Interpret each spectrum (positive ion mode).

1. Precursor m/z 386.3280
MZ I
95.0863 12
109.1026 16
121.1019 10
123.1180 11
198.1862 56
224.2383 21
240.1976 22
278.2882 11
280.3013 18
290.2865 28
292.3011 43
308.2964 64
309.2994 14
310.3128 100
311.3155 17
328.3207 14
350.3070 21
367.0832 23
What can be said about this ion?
The ion is C22H44NO4+. RT = 3.7 min.
Assigned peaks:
m/z 95.0863 C7H11+
m/z 109.1026 C8H13+
m/z 121.1019 C9H13+
m/z 123.1180 C9H15+
m/z 198.1862 C12H24NO+
m/z 224.2383 C15H30N+
m/z 240.1976 C14H26NO2+
m/z 280.3013 C19H38N+
m/z 290.2865 C20H36N+ (C2H8O4 lost)
m/z 292.3011 C20H38N+ (C2H6O4 lost)
m/z 308.2964 C20H38NO+ (C2H6O3 lost)
m/z 310.3128 C20H40NO+ (C2H4O3 lost)
m/z 350.3070 C22H40NO2+ (2 H2O lost)

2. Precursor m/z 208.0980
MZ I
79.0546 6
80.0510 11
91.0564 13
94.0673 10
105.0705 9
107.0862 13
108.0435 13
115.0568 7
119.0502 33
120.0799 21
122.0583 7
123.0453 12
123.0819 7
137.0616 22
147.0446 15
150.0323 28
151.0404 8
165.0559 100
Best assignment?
The ion is C11H14NO3+. RT = 2.6 min.
Chance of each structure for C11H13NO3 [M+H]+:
6-methyl-7,8-dihydro-5H-[1,3]dioxolo[4,5-g]isoquinolin-4-ol, CN1CCc2cc3c(c(O)c2C1)OCO3: 0.25
not listed: 0.75
Assigned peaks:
m/z 79.0546 C6H7+
m/z 80.0510 C5H6N+
m/z 105.0705 C8H9+
m/z 107.0862 C8H11+
m/z 119.0502 C8H7O+ (C3H7NO2 lost)
m/z 123.0819 C8H11O+ (C3H3NO2 lost)
m/z 137.0616 C8H9O2+ (C3H5NO lost)
m/z 147.0446 C9H7O2+ (C2H7NO lost)
m/z 150.0323 C8H6O3+•
m/z 151.0404 C8H7O3+ (C3H7N lost)
m/z 165.0559 C9H9O3+ (C2H5N lost)

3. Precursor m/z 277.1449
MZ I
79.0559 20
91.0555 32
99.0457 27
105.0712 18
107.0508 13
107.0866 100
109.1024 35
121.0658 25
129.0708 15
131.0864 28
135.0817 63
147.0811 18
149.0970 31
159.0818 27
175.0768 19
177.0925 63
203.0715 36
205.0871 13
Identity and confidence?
The ion is C16H21O4+. RT = 4.4 min.
Assigned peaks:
m/z 91.0555 C7H7+
m/z 99.0457 C5H7O2+
m/z 105.0712 C8H9+
m/z 107.0508 C7H7O+
m/z 107.0866 C8H11+
m/z 109.1024 C8H13+
m/z 121.0658 C8H9O+
m/z 129.0708 C10H9+
m/z 131.0864 C10H11+
m/z 135.0817 C9H11O+
m/z 147.0811 C10H11O+
m/z 149.0970 C10H13O+
m/z 159.0818 C11H11O+
m/z 175.0768 C11H11O2+
m/z 177.0925 C11H13O2+
m/z 203.0715 C12H11O3+ (C4H10O lost)
m/z 205.0871 C12H13O3+ (C4H8O lost)

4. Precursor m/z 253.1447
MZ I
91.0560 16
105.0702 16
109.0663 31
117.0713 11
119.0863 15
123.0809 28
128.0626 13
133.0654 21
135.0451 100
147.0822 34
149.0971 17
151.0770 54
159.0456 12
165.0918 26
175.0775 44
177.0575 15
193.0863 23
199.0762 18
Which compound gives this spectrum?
The ion is C14H21O4+. RT = 3.1 min.
Assigned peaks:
m/z 105.0702 C8H9+
m/z 109.0663 C7H9O+
m/z 117.0713 C9H9+
m/z 119.0863 C9H11+
m/z 123.0809 C8H11O+
m/z 128.0626 C10H8+•
m/z 133.0654 C9H9O+
m/z 135.0451 C8H7O2+
m/z 147.0822 C10H11O+
m/z 149.0971 C10H13O+
m/z 151.0770 C9H11O2+
m/z 165.0918 C10H13O2+ (C4H8O2 lost)
m/z 175.0775 C11H11O2+ (C3H10O2 lost)
m/z 193.0863 C11H13O3+ (C3H8O lost)

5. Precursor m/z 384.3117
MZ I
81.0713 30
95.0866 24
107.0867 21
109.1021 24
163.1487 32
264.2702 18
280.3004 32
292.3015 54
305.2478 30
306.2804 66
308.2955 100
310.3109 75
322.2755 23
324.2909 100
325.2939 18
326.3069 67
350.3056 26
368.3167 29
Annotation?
The ion is C22H42NO4+. RT = 4.1 min.
Assigned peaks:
m/z 81.0713 C6H9+
m/z 95.0866 C7H11+
m/z 107.0867 C8H11+
m/z 109.1021 C8H13+
m/z 163.1487 C12H19+
m/z 264.2702 C18H34N+
m/z 292.3015 C20H38N+ (C2H4O4 lost)
m/z 306.2804 C20H36NO+ (C2H6O3 lost)
m/z 308.2955 C20H38NO+ (C2H4O3 lost)
m/z 322.2755 C20H36NO2+ (C2H6O2 lost)
m/z 324.2909 C20H38NO2+ (C2H4O2 lost)
m/z 326.3069 C20H40NO2+ (C2H2O2 lost)

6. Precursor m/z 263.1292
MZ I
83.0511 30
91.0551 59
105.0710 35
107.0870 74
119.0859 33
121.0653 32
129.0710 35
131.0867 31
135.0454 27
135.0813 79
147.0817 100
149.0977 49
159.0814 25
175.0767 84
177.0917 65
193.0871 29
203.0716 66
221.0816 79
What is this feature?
The ion is C15H19O4+. RT = 4.2 min.
Assigned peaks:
m/z 91.0551 C7H7+
m/z 105.0710 C8H9+
m/z 107.0870 C8H11+
m/z 119.0859 C9H11+
m/z 121.0653 C8H9O+
m/z 129.0710 C10H9+
m/z 131.0867 C10H11+
m/z 135.0454 C8H7O2+
m/z 135.0813 C9H11O+
m/z 147.0817 C10H11O+
m/z 149.0977 C10H13O+
m/z 159.0814 C11H11O+
m/z 175.0767 C11H11O2+ (C4H8O2 lost)
m/z 177.0917 C11H13O2+ (C4H6O2 lost)
m/z 193.0871 C11H13O3+ (C4H6O lost)
m/z 203.0716 C12H11O3+ (C3H8O lost)
m/z 221.0816 C12H13O4+ (C3H6 lost)

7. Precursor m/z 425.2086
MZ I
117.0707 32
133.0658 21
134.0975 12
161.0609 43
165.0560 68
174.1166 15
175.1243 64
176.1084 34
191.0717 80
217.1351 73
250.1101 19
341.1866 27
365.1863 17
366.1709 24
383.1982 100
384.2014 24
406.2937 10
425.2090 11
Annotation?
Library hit: Brasiliamide D; C24H28N2O5; [M+H]+; c1(CC2CN(C(C)=O)C(Cc3ccccc3)CN2C(C)=O)cc(OC)c2c(c1)OCO2. (Benzodioxoles). RT = 4.0 min.
Assigned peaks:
m/z 117.0707 C9H9+
m/z 133.0658 C9H9O+
m/z 134.0975 C9H12N+
m/z 161.0609 C10H9O2+
m/z 165.0560 C9H9O3+ (piece *Cc1cc(OC)c2c(c1)OCO2)
m/z 174.1166 C11H14N2+•
m/z 175.1243 C11H15N2+
m/z 176.1084 C11H14NO+
m/z 191.0717 C11H11O3+
m/z 217.1351 C13H17N2O+
m/z 250.1101 C13H16NO4+
m/z 366.1709 C22H24NO4+ (C2H5NO lost)
m/z 383.1982 C22H27N2O4+ (C2H2O lost)
m/z 425.2090 precursor

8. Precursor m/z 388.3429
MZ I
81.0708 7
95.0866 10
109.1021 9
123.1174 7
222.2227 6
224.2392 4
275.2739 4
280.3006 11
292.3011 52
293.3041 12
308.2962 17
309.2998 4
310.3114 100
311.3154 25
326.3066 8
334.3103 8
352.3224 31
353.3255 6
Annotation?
The ion is C22H46NO4+. RT = 4.1 min.
Assigned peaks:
m/z 81.0708 C6H9+
m/z 95.0866 C7H11+
m/z 109.1021 C8H13+
m/z 123.1174 C9H15+
m/z 280.3006 C19H38N+
m/z 292.3011 C20H38N+ (C2H8O4 lost)
m/z 308.2962 C20H38NO+ (C2H8O3 lost)
m/z 310.3114 C20H40NO+ (C2H6O3 lost)
m/z 326.3066 C20H40NO2+ (C2H6O2 lost)
m/z 352.3224 C22H42NO2+ (2 H2O lost)

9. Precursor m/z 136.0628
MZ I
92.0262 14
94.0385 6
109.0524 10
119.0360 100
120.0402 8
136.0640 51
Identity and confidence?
The ion is C5H6N5+. RT = 0.3 min.
Assigned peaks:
m/z 109.0524 C4H5N4+ (HCN lost)
m/z 119.0360 C5H3N4+ (NH3 lost)
m/z 136.0640 precursor

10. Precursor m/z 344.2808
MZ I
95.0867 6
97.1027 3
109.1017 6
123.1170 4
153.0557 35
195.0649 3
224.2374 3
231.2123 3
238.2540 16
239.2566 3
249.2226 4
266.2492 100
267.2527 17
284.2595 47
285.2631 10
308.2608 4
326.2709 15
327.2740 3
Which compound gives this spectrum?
The ion is C19H38NO4+. RT = 4.3 min.
Assigned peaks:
m/z 95.0867 C7H11+
m/z 109.1017 C8H13+
m/z 153.0557 C8H9O3+
m/z 238.2540 C16H32N+
m/z 249.2226 C17H29O+ (C2H9NO3 lost)
m/z 266.2492 C17H32NO+ (C2H6O3 lost)
m/z 284.2595 C17H34NO2+ (C2H4O2 lost)
m/z 308.2608 C19H34NO2+ (2 H2O lost)
m/z 326.2709 C19H36NO3+ (H2O lost)

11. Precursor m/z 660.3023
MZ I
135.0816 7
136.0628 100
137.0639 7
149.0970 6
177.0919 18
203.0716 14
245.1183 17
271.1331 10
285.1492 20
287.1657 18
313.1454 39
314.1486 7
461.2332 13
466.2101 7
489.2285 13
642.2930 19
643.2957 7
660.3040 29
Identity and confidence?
C33H41F3N5O6+ fits the precursor and fragments; [M+H]+ of C33H40F3N5O6. Structure not assigned. RT = 4.4 min.
Assigned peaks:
m/z 135.0816 C9H11O+
m/z 136.0628 C5H6N5+
m/z 149.0970 C10H13O+
m/z 177.0919 C11H13O2+
m/z 203.0716 C12H11O3+
m/z 245.1183 C15H17O3+
m/z 287.1657 C18H23O3+
m/z 642.2930 C33H39F3N5O5+ (H2O lost)
m/z 660.3040 precursor

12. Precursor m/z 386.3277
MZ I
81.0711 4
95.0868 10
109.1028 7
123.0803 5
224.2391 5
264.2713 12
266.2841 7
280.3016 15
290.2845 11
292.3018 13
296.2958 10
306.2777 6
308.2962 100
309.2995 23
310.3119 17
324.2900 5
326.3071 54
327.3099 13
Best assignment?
The ion is C22H44NO4+. RT = 4.3 min.
Assigned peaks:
m/z 81.0711 C6H9+
m/z 95.0868 C7H11+
m/z 109.1028 C8H13+
m/z 224.2391 C15H30N+
m/z 264.2713 C18H34N+
m/z 280.3016 C19H38N+
m/z 292.3018 C20H38N+ (C2H6O4 lost)
m/z 296.2958 C19H38NO+ (C3H6O3 lost)
m/z 308.2962 C20H38NO+ (C2H6O3 lost)
m/z 310.3119 C20H40NO+ (C2H4O3 lost)
m/z 326.3071 C20H40NO2+ (C2H4O2 lost)

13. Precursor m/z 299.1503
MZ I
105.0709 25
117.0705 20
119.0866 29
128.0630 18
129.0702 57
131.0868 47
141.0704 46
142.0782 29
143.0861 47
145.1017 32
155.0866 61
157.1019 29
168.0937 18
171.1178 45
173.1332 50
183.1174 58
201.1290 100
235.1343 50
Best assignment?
Ion C15H23O6+, likely [M+H]+ of C15H22O6; structure open. RT = 3.1 min.
Assigned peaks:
m/z 105.0709 C8H9+
m/z 117.0705 C9H9+
m/z 119.0866 C9H11+
m/z 128.0630 C10H8+•
m/z 129.0702 C10H9+
m/z 131.0868 C10H11+
m/z 141.0704 C11H9+
m/z 142.0782 C11H10+•
m/z 143.0861 C11H11+
m/z 145.1017 C11H13+
m/z 155.0866 C12H11+
m/z 157.1019 C12H13+
m/z 168.0937 C13H12+•
m/z 171.1178 C13H15+
m/z 173.1332 C13H17+
m/z 183.1174 C14H15+
m/z 201.1290 C14H17O+ (CH6O5 lost)
m/z 235.1343 C14H19O3+ (CH2O2 + H2O lost)

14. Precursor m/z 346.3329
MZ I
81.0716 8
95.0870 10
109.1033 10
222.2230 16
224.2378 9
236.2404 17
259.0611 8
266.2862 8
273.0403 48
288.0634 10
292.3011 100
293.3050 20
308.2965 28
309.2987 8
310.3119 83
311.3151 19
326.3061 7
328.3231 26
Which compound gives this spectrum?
Ion C20H44NO3+, likely [M+H]+ of C20H43NO3; structure open. RT = 3.6 min.
Assigned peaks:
m/z 95.0870 C7H11+
m/z 266.2862 C18H36N+ (C2H8O3 lost)
m/z 292.3011 C20H38N+ (3 H2O lost)
m/z 310.3119 C20H40NO+ (2 H2O lost)
m/z 328.3231 C20H42NO2+ (H2O lost)

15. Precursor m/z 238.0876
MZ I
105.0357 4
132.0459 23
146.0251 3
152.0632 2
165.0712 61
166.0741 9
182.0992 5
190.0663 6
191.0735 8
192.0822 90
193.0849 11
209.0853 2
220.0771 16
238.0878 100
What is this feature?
Level 2: Viridicatin | C15H11NO2 | [M+H]+ | O=c1[nH]c2ccccc2c(-c2ccccc2)c1O Ambiguous: O=c1[nH]c2ccccc2c(O)c1-c1ccccc1 fits too. Compound class: Organoheterocyclic compounds > Quinolines and derivatives. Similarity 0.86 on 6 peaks. RT = 4.0 min.
Assigned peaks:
m/z 132.0459 C8H6NO+
m/z 165.0712 C13H9+ (C2H3NO2 lost)
m/z 192.0822 C14H10N+ (CH2O2 lost)
m/z 220.0771 C15H10NO+ (H2O lost)
m/z 238.0878 precursor

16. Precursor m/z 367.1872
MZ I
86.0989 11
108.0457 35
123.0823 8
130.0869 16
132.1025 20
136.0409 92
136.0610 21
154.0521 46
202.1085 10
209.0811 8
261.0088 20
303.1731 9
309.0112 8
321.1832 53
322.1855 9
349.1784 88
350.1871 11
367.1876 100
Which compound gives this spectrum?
Ion C18H27N2O6+, likely [M+H]+ of C18H26N2O6; structure open. RT = 2.8 min.
Assigned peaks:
m/z 108.0457 C6H6NO+
m/z 123.0823 C8H11O+
m/z 130.0869 C6H12NO2+
m/z 132.1025 C6H14NO2+
m/z 136.0409 C7H6NO2+
m/z 136.0610 C4H10NO4+
m/z 202.1085 C9H16NO4+
m/z 303.1731 C17H23N2O3+ (CH2O2 + H2O lost)
m/z 321.1832 C17H25N2O4+ (CH2O2 lost)
m/z 349.1784 C18H25N2O5+ (H2O lost)
m/z 350.1871 C18H26N2O5+•
m/z 367.1876 precursor

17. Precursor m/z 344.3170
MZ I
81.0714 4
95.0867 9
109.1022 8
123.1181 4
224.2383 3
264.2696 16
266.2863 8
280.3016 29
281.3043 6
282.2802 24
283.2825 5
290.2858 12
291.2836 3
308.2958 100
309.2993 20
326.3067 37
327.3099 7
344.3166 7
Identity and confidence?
Ion C20H42NO3+, likely [M+H]+ of C20H41NO3; structure open. RT = 4.1 min.
Assigned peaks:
m/z 95.0867 C7H11+
m/z 109.1022 C8H13+
m/z 264.2696 C18H34N+ (C2H8O3 lost)
m/z 266.2863 C18H36N+ (C2H6O3 lost)
m/z 280.3016 C19H38N+ (CH2O2 + H2O lost)
m/z 282.2802 C18H36NO+ (C2H6O2 lost)
m/z 290.2858 C20H36N+ (3 H2O lost)
m/z 308.2958 C20H38NO+ (2 H2O lost)
m/z 326.3067 C20H40NO2+ (H2O lost)
m/z 344.3166 precursor

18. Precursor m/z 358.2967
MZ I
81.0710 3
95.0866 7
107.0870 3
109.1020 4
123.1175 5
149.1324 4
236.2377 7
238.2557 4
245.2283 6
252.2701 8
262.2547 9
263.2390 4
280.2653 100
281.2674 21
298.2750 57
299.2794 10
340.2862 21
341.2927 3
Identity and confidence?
The ion is C20H40NO4+. RT = 4.5 min.
Assigned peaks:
m/z 95.0866 C7H11+
m/z 109.1020 C8H13+
m/z 123.1175 C9H15+
m/z 238.2557 C16H32N+
m/z 245.2283 C18H29+
m/z 252.2701 C17H34N+
m/z 262.2547 C18H32N+ (C2H8O4 lost)
m/z 263.2390 C18H31O+ (C2H9NO3 lost)
m/z 280.2653 C18H34NO+ (C2H6O3 lost)
m/z 298.2750 C18H36NO2+ (C2H4O2 lost)
m/z 340.2862 C20H38NO3+ (H2O lost)

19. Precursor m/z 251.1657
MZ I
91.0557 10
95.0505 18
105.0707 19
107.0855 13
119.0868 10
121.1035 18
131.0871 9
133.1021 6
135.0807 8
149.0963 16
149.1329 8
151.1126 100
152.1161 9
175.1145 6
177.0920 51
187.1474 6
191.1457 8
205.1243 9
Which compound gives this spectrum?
Ion C15H23O3+, likely [M+H]+ of C15H22O3; structure open. RT = 3.8 min.
Assigned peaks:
m/z 91.0557 C7H7+
m/z 95.0505 C6H7O+
m/z 105.0707 C8H9+
m/z 107.0855 C8H11+
m/z 119.0868 C9H11+
m/z 131.0871 C10H11+
m/z 133.1021 C10H13+
m/z 135.0807 C9H11O+
m/z 149.0963 C10H13O+
m/z 149.1329 C11H17+
m/z 151.1126 C10H15O+
m/z 177.0920 C11H13O2+ (C4H10O lost)
m/z 205.1243 C13H17O2+ (C2H6O lost)

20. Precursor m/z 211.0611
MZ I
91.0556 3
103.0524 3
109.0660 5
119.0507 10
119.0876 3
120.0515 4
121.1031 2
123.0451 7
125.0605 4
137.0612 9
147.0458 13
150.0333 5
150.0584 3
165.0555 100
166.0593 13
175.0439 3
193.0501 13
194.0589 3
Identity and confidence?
Ion C10H11O5+, likely [M+H]+ of C10H10O5; structure open. Class: Benzene and substituted derivatives. RT = 1.2 min.
Assigned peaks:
m/z 109.0660 C7H9O+
m/z 119.0507 C8H7O+ (C2H4O4 lost)
m/z 125.0605 C7H9O2+ (C3H2O3 lost)
m/z 137.0612 C8H9O2+ (C2H2O3 lost)
m/z 147.0458 C9H7O2+ (CH2O2 + H2O lost)
m/z 165.0555 C9H9O3+ (CH2O2 lost)
m/z 193.0501 C10H9O4+ (H2O lost)

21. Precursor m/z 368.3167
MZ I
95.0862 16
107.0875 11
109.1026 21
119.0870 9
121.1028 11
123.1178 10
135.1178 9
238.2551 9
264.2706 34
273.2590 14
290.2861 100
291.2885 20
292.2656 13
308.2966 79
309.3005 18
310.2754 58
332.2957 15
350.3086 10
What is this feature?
Ion C22H42NO3+, likely [M+H]+ of C22H41NO3; structure open. RT = 4.5 min.
Assigned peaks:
m/z 95.0862 C7H11+
m/z 109.1026 C8H13+
m/z 119.0870 C9H11+
m/z 121.1028 C9H13+
m/z 123.1178 C9H15+
m/z 135.1178 C10H15+
m/z 238.2551 C16H32N+
m/z 264.2706 C18H34N+
m/z 273.2590 C20H33+ (C2H9NO3 lost)
m/z 290.2861 C20H36N+ (C2H6O3 lost)
m/z 292.2656 C19H34NO+ (C3H8O2 lost)
m/z 308.2966 C20H38NO+ (C2H4O2 lost)
m/z 310.2754 C19H36NO2+ (C3H6O lost)
m/z 332.2957 C22H38NO+ (2 H2O lost)
m/z 350.3086 C22H40NO2+ (H2O lost)

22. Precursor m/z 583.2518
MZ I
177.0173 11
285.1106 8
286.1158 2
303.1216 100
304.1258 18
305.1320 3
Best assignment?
The ion is C30H40NaO10+. RT = 3.0 min.
Assigned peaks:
m/z 177.0173 C7H6NaO4+
m/z 285.1106 C15H18NaO4+
m/z 303.1216 C15H20NaO5+

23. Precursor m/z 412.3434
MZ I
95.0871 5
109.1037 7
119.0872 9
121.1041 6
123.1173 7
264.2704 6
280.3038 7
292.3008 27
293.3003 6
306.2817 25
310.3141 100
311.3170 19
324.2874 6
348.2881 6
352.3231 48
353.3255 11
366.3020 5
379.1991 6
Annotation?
The ion is C24H46NO4+. RT = 4.5 min.
Assigned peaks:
m/z 95.0871 C7H11+
m/z 119.0872 C9H11+
m/z 123.1173 C9H15+
m/z 264.2704 C18H34N+
m/z 292.3008 C20H38N+
m/z 306.2817 C20H36NO+
m/z 310.3141 C20H40NO+
m/z 352.3231 C22H42NO2+ (C2H4O2 lost)
m/z 366.3020 C22H40NO3+ (C2H6O lost)

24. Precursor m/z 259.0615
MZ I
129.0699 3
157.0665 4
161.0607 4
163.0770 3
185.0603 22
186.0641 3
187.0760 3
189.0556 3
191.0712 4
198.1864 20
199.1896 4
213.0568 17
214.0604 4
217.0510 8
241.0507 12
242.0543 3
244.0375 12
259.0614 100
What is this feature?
Ion C14H11O5+, likely [M+H]+ of C14H10O5; structure open. RT = 3.7 min.
Assigned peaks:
m/z 129.0699 C10H9+
m/z 157.0665 C11H9O+
m/z 161.0607 C10H9O2+ (C4H2O3 lost)
m/z 185.0603 C12H9O2+ (C2H2O3 lost)
m/z 187.0760 C12H11O2+ (C2O3 lost)
m/z 189.0556 C11H9O3+ (C3H2O2 lost)
m/z 213.0568 C13H9O3+ (CH2O2 lost)
m/z 217.0510 C12H9O4+ (C2H2O lost)
m/z 241.0507 C14H9O4+ (H2O lost)
m/z 244.0375 C13H8O5+•
m/z 259.0614 precursor

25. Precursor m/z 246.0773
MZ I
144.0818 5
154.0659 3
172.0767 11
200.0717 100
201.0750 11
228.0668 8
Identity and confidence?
Ion C13H12NO4+, likely [M+H]+ of C13H11NO4; structure open. RT = 2.4 min.
Assigned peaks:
m/z 144.0818 C10H10N+
m/z 172.0767 C11H10NO+ (C2H2O3 lost)
m/z 200.0717 C12H10NO2+ (CH2O2 lost)
m/z 228.0668 C13H10NO3+ (H2O lost)

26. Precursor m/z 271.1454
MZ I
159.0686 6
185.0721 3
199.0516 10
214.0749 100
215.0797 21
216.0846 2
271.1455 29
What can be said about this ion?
Level 2: Quinolactacin A | C16H18N2O2 | [M+H]+ | CC(CC)C1NC(=O)c2c1n(C)c1ccccc1c2=O. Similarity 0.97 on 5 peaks. RT = 3.1 min.
Assigned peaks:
m/z 185.0721 C11H9N2O+ (C5H10O lost)
m/z 199.0516 C11H7N2O2+ (C5H12 lost)
m/z 214.0749 C12H10N2O2+•
m/z 271.1455 precursor

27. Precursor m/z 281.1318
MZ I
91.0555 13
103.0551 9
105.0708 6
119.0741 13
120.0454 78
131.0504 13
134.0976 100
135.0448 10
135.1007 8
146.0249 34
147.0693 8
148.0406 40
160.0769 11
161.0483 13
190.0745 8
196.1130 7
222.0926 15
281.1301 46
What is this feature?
[M+H]+ of C17H16N2O2: cyclopeptine, CN1C(=O)c2ccccc2NC(=O)C1Cc1ccccc1. Class: Benzodiazepines. RT = 3.6 min.
Chance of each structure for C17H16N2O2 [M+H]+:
cyclopeptine, CN1C(=O)c2ccccc2NC(=O)C1Cc1ccccc1: 0.93
not listed: 0.07
Assigned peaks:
m/z 91.0555 C7H7+ benzyl/tropylium
m/z 103.0551 C8H7+
m/z 105.0708 C8H9+
m/z 119.0741 C8H9N+•
m/z 120.0454 C7H6NO+
m/z 131.0504 C9H7O+
m/z 134.0976 C9H12N+
m/z 135.0448 C8H7O2+
m/z 148.0406 C8H6NO2+
m/z 160.0769 C10H10NO+
m/z 161.0483 C9H7NO2+•
m/z 196.1130 C14H14N+ (C3H3NO2 lost)
m/z 222.0926 C15H12NO+ (C2H5NO lost)
m/z 281.1301 precursor

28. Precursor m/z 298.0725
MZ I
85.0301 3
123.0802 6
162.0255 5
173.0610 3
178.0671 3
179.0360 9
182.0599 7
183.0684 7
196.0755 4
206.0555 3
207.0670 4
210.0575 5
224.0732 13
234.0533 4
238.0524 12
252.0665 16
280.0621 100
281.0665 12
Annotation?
Ion C16H12NO5+, likely [M+H]+ of C16H11NO5; structure open. RT = 3.0 min.
Chance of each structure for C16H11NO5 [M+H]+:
O=C(O)C=Cc1coc(C=C2Oc3ccccc3NC2=O)c1: 0.06
O=C(O)C=Cc1ccc(C=C2Oc3ccccc3NC2=O)o1: 0.05
not listed: 0.89
Assigned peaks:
m/z 179.0360 C9H7O4+
m/z 210.0575 C13H8NO2+ (C3H4O3 lost)
m/z 224.0732 C14H10NO2+ (C2H2O3 lost)
m/z 238.0524 C14H8NO3+ (C2H4O2 lost)
m/z 252.0665 C15H10NO3+ (CH2O2 lost)
m/z 280.0621 C16H10NO4+ (H2O lost)

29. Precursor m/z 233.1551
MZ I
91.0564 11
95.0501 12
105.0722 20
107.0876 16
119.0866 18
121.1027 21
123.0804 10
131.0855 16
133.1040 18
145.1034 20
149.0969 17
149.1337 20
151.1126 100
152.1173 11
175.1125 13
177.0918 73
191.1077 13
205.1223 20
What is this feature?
The ion is C15H21O2+. RT = 3.8 min.
Assigned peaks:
m/z 95.0501 C6H7O+
m/z 119.0866 C9H11+
m/z 121.1027 C9H13+
m/z 123.0804 C8H11O+
m/z 131.0855 C10H11+
m/z 149.0969 C10H13O+ (C5H8O lost)
m/z 149.1337 C11H17+ (C4H4O2 lost)
m/z 151.1126 C10H15O+ (C5H6O lost)
m/z 175.1125 C12H15O+ (C3H6O lost)
m/z 177.0918 C11H13O2+ (C4H8 lost)
m/z 191.1077 C12H15O2+ (C3H6 lost)

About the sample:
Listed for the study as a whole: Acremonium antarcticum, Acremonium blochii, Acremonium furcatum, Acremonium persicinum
Instrument: impact HD
Preparation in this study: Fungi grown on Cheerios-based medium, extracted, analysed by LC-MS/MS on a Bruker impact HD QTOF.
Run details: method: LC-MS/MS, Bruker impact HD; medium: Cheerios-based medium
Data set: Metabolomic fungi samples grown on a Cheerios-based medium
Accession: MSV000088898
